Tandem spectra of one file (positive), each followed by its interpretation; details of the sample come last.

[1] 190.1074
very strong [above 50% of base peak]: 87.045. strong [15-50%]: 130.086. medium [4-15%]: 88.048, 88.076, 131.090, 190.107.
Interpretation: Ion formula C8H16NO4+; adduct and structure open. Observed at 209 s.
Peak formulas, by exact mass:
- m/z 190.107 C8H16NO4+ (precursor)
- m/z 130.086 C6H12NO2+ loss of C2H4O2
- m/z 88.076 C4H10NO+ loss of C4H6O3
- m/z 87.045 C4H7O2+ loss of C4H9NO2

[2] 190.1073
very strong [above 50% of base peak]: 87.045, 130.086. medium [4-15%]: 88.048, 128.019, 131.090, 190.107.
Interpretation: Ion formula C8H16NO4+; adduct and structure open. Likely class: Carboxylic acids and derivatives. Observed at 191 s.
Peak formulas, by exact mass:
- m/z 190.107 C8H16NO4+ (precursor)
- m/z 130.086 C6H12NO2+ loss of C2H4O2
- m/z 87.045 C4H7O2+ loss of C4H9NO2

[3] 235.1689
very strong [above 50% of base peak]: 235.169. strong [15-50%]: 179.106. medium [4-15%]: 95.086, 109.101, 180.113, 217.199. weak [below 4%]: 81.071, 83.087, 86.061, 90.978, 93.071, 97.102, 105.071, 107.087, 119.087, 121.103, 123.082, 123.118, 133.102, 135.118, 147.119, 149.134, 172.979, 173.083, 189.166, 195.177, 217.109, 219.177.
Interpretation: Ion formula C15H23O2+; adduct and structure open. Observed at 205 s.
Peak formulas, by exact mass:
- m/z 235.169 C15H23O2+ (precursor)
- m/z 179.106 C11H15O2+ loss of C4H8
- m/z 133.102 C10H13+ loss of C5H10O2
- m/z 109.101 C8H13+ loss of C7H10O2
- m/z 95.086 C7H11+ loss of C8H12O2
- m/z 81.071 C6H9+ loss of C9H14O2

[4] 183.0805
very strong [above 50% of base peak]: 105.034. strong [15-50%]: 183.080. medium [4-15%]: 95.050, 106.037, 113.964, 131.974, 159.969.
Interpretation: Benzophenone, O=C(c1ccccc1)c1ccccc1; C13H10O, [M+H]+. No standard was run. Observed at 200 s.
Peak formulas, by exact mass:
- m/z 183.080 C13H11O+ (precursor)
- m/z 105.034 C7H5O+ benzoyl
- m/z 95.050 C6H7O+ loss of C7H4
Chance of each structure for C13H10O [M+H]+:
- Benzophenone, O=C(c1ccccc1)c1ccccc1: 0.95
- not listed: 0.05

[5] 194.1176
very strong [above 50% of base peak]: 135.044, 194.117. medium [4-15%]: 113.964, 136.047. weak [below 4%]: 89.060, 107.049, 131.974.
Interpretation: Ion formula C11H16NO2+; adduct and structure open. Observed at 207 s.
Peak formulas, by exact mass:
- m/z 194.117 C11H16NO2+ (precursor)
- m/z 135.044 C8H7O2+ loss of C3H9N
- m/z 107.049 C7H7O+ loss of C4H9NO

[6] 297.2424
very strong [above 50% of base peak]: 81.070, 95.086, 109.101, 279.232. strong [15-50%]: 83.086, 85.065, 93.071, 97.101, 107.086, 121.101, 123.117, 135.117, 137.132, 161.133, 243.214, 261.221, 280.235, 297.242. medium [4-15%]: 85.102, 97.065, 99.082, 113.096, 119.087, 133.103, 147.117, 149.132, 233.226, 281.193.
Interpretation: Ion formula C18H33O3+; adduct and structure open. Observed at 217 s.
Peak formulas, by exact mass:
- m/z 297.242 C18H33O3+ (precursor)
- m/z 279.232 C18H31O2+ loss of H2O
- m/z 261.221 C18H29O+ loss of 2 H2O
- m/z 233.226 C17H29+ loss of CH2O2 + H2O
- m/z 161.133 C12H17+ loss of C6H16O3
- m/z 149.132 C11H17+ loss of C7H16O3
- m/z 147.117 C11H15+ loss of C7H18O3
- m/z 137.132 C10H17+ loss of C8H16O3
- m/z 135.117 C10H15+ loss of C8H18O3
- m/z 123.117 C9H15+ loss of C9H18O3
- m/z 121.101 C9H13+ loss of C9H20O3
- m/z 113.096 C7H13O+ loss of C11H20O2
- m/z 109.101 C8H13+ loss of C10H20O3
- m/z 107.086 C8H11+ loss of C10H22O3
- m/z 97.101 C7H13+
- m/z 97.065 C6H9O+
- m/z 95.086 C7H11+
- m/z 85.102 C6H13+
- m/z 85.065 C5H9O+
- m/z 83.086 C6H11+
- m/z 81.070 C6H9+

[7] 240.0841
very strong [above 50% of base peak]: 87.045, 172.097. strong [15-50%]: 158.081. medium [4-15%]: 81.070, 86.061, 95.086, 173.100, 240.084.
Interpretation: Ion formula C9H15NNaO5+; adduct and structure open. This ion alone may not settle the call. Observed at 192 s.
Peak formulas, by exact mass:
- m/z 240.084 C9H15NNaO5+ (precursor)
- m/z 172.097 C8H14NO3+ loss of CHNaO2
- m/z 158.081 C7H12NO3+ loss of C2H3NaO2
- m/z 95.086 C7H11+ loss of C2H4NNaO5
- m/z 87.045 C4H7O2+ loss of C5H8NNaO3
- m/z 86.061 C4H8NO+ loss of C5H7NaO4
- m/z 81.070 C6H9+ loss of C3H6NNaO5

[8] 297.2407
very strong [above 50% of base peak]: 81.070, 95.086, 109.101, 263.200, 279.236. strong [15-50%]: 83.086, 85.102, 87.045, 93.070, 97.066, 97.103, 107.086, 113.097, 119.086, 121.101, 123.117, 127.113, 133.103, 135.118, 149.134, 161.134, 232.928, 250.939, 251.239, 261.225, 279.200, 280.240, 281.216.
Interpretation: Ion formula C18H33O3+; adduct and structure open. Observed at 191 s.
Peak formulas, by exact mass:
- m/z 263.200 C17H27O2+ loss of CH6O
- m/z 123.117 C9H15+ loss of C9H18O3
- m/z 121.101 C9H13+ loss of C9H20O3
- m/z 119.086 C9H11+ loss of C9H22O3
- m/z 113.097 C7H13O+ loss of C11H20O2
- m/z 109.101 C8H13+ loss of C10H20O3
- m/z 107.086 C8H11+ loss of C10H22O3
- m/z 95.086 C7H11+
- m/z 93.070 C7H9+
- m/z 83.086 C6H11+
- m/z 81.070 C6H9+

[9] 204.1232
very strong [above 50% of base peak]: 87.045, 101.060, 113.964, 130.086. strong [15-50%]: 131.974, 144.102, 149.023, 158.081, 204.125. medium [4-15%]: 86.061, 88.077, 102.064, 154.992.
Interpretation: Ion formula C9H18NO4+; adduct and structure open. Observed at 197 s.
Peak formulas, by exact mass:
- m/z 204.125 C9H18NO4+ (precursor)
- m/z 158.081 C7H12NO3+ loss of C2H6O
- m/z 144.102 C7H14NO2+ loss of C2H4O2
- m/z 130.086 C6H12NO2+ loss of C3H6O2
- m/z 101.060 C5H9O2+ loss of C4H9NO2
- m/z 87.045 C4H7O2+ loss of C5H11NO2

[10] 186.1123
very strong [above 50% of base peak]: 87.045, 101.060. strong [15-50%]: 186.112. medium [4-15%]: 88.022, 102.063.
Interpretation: Ion formula C9H16NO3+; adduct and structure open. Observed at 212 s.
Peak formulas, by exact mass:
- m/z 186.112 C9H16NO3+ (precursor)
- m/z 101.060 C5H9O2+ loss of C4H7NO
- m/z 87.045 C4H7O2+ loss of C5H9NO

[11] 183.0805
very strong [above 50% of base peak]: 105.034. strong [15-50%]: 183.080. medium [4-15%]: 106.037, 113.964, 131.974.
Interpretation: Benzophenone, O=C(c1ccccc1)c1ccccc1; C13H10O, [M+H]+. No standard was run. Observed at 194 s.
Peak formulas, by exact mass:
- m/z 183.080 C13H11O+ (precursor)
- m/z 105.034 C7H5O+ benzoyl
Chance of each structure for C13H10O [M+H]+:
- Benzophenone, O=C(c1ccccc1)c1ccccc1: 0.95
- not listed: 0.05

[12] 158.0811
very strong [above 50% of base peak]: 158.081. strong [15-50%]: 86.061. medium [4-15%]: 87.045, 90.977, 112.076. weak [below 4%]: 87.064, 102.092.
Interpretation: Ion formula C7H12NO3+; adduct and structure open. Observed at 211 s.
Peak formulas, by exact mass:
- m/z 158.081 C7H12NO3+ (precursor)
- m/z 112.076 C6H10NO+ loss of CH2O2
- m/z 102.092 C5H12NO+ loss of C2O2
- m/z 87.045 C4H7O2+ loss of C3H5NO
- m/z 86.061 C4H8NO+ loss of C3H4O2

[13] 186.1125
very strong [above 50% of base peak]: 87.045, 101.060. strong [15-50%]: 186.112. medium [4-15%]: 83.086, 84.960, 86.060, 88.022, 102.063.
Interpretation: Ion formula C9H16NO3+; adduct and structure open. Observed at 194 s.
Peak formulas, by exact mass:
- m/z 186.112 C9H16NO3+ (precursor)
- m/z 101.060 C5H9O2+ loss of C4H7NO
- m/z 87.045 C4H7O2+ loss of C5H9NO
- m/z 86.060 C4H8NO+ loss of C5H8O2
- m/z 83.086 C6H11+ loss of C3H5NO3

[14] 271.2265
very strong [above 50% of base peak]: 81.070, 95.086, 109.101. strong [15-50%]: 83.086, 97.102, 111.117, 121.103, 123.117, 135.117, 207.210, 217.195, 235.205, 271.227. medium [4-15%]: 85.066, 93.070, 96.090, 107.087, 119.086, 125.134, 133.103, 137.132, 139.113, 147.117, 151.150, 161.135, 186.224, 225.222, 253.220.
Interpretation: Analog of 8-hydroxy-8-(3-octyloxiran-2-yl)octanoic acid (CCCCCCCCC1OC1C(O)CCCCCCC(=O)O); mass difference -44.0262, -C2H4O. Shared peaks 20, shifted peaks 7. That gives C16H30O3 ([M+H]+). The scaffold is a hypothesis. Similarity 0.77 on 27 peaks. Observed at 202 s.
Peak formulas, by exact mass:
- m/z 271.227 C16H31O3+ (precursor)
- m/z 235.205 C16H27O+ loss of 2 H2O
- m/z 217.195 C16H25+ loss of 3 H2O
- m/z 207.210 C15H27+ loss of CH2O2 + H2O
- m/z 147.117 C11H15+ loss of C5H16O3
- m/z 137.132 C10H17+ loss of C6H14O3
- m/z 135.117 C10H15+ loss of C6H16O3
- m/z 123.117 C9H15+ loss of C7H16O3
- m/z 119.086 C9H11+ loss of C7H20O3
- m/z 111.117 C8H15+ loss of C8H16O3
- m/z 109.101 C8H13+ loss of C8H18O3
- m/z 97.102 C7H13+ loss of C9H18O3
- m/z 95.086 C7H11+ loss of C9H20O3
- m/z 93.070 C7H9+ loss of C9H22O3
- m/z 83.086 C6H11+ loss of C10H20O3
- m/z 81.070 C6H9+ loss of C10H22O3

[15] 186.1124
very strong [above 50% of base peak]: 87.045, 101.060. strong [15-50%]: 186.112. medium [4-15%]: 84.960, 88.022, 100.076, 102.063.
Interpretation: Ion formula C9H16NO3+; adduct and structure open. Observed at 206 s.
Peak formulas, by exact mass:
- m/z 186.112 C9H16NO3+ (precursor)
- m/z 101.060 C5H9O2+ loss of C4H7NO
- m/z 100.076 C5H10NO+ loss of C4H6O2
- m/z 87.045 C4H7O2+ loss of C5H9NO

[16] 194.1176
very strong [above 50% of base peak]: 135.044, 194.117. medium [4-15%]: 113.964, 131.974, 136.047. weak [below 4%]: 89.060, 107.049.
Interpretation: Ion formula C11H16NO2+; adduct and structure open. Observed at 195 s.
Peak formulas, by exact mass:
- m/z 194.117 C11H16NO2+ (precursor)
- m/z 135.044 C8H7O2+ loss of C3H9N
- m/z 107.049 C7H7O+ loss of C4H9NO

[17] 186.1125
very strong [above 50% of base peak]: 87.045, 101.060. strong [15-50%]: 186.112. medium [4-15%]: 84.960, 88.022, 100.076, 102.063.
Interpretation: Ion formula C9H16NO3+; adduct and structure open. Observed at 200 s.
Peak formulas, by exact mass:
- m/z 186.112 C9H16NO3+ (precursor)
- m/z 101.060 C5H9O2+ loss of C4H7NO
- m/z 100.076 C5H10NO+ loss of C4H6O2
- m/z 87.045 C4H7O2+ loss of C5H9NO

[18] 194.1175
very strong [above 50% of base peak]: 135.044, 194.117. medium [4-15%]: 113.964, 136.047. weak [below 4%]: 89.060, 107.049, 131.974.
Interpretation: Ion formula C11H16NO2+; adduct and structure open. Observed at 201 s.
Peak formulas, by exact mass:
- m/z 194.117 C11H16NO2+ (precursor)
- m/z 135.044 C8H7O2+ loss of C3H9N
- m/z 107.049 C7H7O+ loss of C4H9NO
Chance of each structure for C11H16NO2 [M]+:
- (4-carboxyphenyl)methyl-trimethylazanium, C[N+](C)(C)Cc1ccc(C(=O)O)cc1: 0.09
- C[N+](C)(C)CC(=O)c1ccc(O)cc1 (in silico): 0.05
- not listed: 0.86

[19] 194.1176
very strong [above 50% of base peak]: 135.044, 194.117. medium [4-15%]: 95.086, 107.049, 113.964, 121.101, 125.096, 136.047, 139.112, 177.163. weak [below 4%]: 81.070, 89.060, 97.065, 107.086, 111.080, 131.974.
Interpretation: Ion formula C11H16NO2+; adduct and structure open. Observed at 214 s.
Peak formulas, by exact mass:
- m/z 194.117 C11H16NO2+ (precursor)
- m/z 139.112 C9H15O+ loss of C2HNO
- m/z 135.044 C8H7O2+ loss of C3H9N
- m/z 125.096 C8H13O+ loss of C3H3NO
- m/z 121.101 C9H13+ loss of C2H3NO2
- m/z 111.080 C7H11O+ loss of C4H5NO
- m/z 107.086 C8H11+ loss of C3H5NO2
- m/z 107.049 C7H7O+ loss of C4H9NO
- m/z 97.065 C6H9O+ loss of C5H7NO
- m/z 95.086 C7H11+ loss of C4H5NO2
- m/z 81.070 C6H9+ loss of C5H7NO2
Chance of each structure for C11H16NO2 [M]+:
- (4-carboxyphenyl)methyl-trimethylazanium, C[N+](C)(C)Cc1ccc(C(=O)O)cc1: 0.09
- C[N+](C)(C)CC(=O)c1ccc(O)cc1 (in silico): 0.05
- not listed: 0.86

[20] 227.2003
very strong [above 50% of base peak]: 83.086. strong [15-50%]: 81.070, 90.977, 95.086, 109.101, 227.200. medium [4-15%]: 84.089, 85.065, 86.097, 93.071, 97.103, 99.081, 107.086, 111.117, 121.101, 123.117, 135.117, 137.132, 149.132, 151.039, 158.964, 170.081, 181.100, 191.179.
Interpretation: C14H27O2+; most likely C14H26O2 as [M+H]+. No structure assigned. Observed at 196 s.
Peak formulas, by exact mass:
- m/z 227.200 C14H27O2+ (precursor)
- m/z 191.179 C14H23+ loss of 2 H2O
- m/z 149.132 C11H17+ loss of C3H10O2
- m/z 137.132 C10H17+ loss of C4H10O2
- m/z 123.117 C9H15+ loss of C5H12O2
- m/z 121.101 C9H13+ loss of C5H14O2
- m/z 111.117 C8H15+ loss of C6H12O2
- m/z 109.101 C8H13+ loss of C6H14O2
- m/z 107.086 C8H11+ loss of C6H16O2
- m/z 99.081 C6H11O+ loss of C8H16O
- m/z 95.086 C7H11+ loss of C7H16O2
- m/z 85.065 C5H9O+ loss of C9H18O
- m/z 83.086 C6H11+ loss of C8H16O2
- m/z 81.070 C6H9+ loss of C8H18O2

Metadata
Acquired on: Q-Exactive
Preparation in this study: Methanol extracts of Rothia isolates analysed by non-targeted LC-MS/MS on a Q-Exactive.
Run type: medium control
Extract: methanol
Project: Rothia Isolates
Repository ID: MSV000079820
